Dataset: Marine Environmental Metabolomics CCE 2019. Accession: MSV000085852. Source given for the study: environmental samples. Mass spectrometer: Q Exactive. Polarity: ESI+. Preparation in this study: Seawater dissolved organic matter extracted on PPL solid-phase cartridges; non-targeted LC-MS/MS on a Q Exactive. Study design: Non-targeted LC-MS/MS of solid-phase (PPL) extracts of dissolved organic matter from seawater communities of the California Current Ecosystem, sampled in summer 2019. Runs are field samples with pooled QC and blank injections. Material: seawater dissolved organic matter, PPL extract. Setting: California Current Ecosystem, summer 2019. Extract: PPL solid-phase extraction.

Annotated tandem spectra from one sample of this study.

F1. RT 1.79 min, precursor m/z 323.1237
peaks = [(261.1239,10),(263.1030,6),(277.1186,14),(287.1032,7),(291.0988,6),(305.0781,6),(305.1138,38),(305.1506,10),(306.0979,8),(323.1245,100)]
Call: Assigned ions: 305.1138 C15H17N2O5+, 277.1186 C14H17N2O4+. Composition C15H19N2O6+; not identified further. Confidence 0.99.

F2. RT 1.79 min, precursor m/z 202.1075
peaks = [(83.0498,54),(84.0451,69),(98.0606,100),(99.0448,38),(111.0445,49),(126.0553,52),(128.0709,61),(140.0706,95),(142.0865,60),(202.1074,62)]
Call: Fragment formulas: 140.0706 C7H10NO2+, 98.0606 C5H8NO+, 84.0451 C4H6NO+. Composition C9H16NO4+; not identified further. Confidence 1.00.

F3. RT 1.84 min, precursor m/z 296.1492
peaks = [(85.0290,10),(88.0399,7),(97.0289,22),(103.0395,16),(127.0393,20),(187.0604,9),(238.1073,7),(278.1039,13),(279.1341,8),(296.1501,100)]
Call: Fragment formulas: 127.0393 C6H7O3+, 103.0395 C4H7O3+, 97.0289 C5H5O2+. Composition C15H22NO5+; not identified further. Confidence 1.00.

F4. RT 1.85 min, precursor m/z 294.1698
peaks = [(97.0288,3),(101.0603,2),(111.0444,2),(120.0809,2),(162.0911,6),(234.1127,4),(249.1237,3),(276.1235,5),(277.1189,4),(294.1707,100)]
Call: Fragments: 234.1127 C13H16NO3+, 162.0911 C10H12NO+. Composition C16H24NO4+; not identified further. Confidence 0.94.

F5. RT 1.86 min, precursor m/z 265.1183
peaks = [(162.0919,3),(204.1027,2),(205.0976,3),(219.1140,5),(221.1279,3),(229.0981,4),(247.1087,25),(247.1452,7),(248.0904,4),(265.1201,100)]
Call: Fragment formulas: 247.1087 C13H15N2O3+, 229.0981 C13H13N2O2+, 219.1140 C12H15N2O2+, 162.0919 C10H12NO+. Tentative composition C13H17N2O4+. May be an in-source fragment. Confidence 0.75.

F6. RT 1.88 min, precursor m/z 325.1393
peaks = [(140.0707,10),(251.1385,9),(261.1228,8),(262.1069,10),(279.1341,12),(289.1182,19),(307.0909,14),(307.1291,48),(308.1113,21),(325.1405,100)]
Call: Main product ions: 307.1291 C15H19N2O5+, 279.1341 C14H19N2O4+, 140.0707 C7H10NO2+. Composition C15H21N2O6+; not identified further. Confidence 0.99.

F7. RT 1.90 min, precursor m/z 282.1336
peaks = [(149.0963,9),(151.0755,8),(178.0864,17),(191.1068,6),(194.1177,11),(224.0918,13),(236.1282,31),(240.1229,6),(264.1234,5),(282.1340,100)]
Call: Fragments: 236.1282 C13H18NO3+, 224.0918 C11H14NO4+, 194.1177 C11H16NO2+, 178.0864 C10H12NO2+, 151.0755 C9H11O2+, 149.0963 C10H13O+. C14H20NO5+; most likely C14H19NO5 as [M+H]+. No structure assigned. Likely class: Carboxylic acids and derivatives. Confidence 0.94.
Ranked candidates for C14H19NO5 [M+H]+: CC(=O)C=CC=C(C)C1CNC(C(=O)O)C1CC(=O)O (in silico) 0.22 | something else 0.78

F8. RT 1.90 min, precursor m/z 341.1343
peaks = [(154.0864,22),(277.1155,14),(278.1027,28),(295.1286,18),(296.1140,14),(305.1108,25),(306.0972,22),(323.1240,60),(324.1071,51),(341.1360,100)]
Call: Assigned ions: 323.1240 C15H19N2O6+, 296.1140 C14H18NO6+, 278.1027 C14H16NO5+, 154.0864 C8H12NO2+. Composition C15H21N2O7+; not identified further. Confidence 0.99.
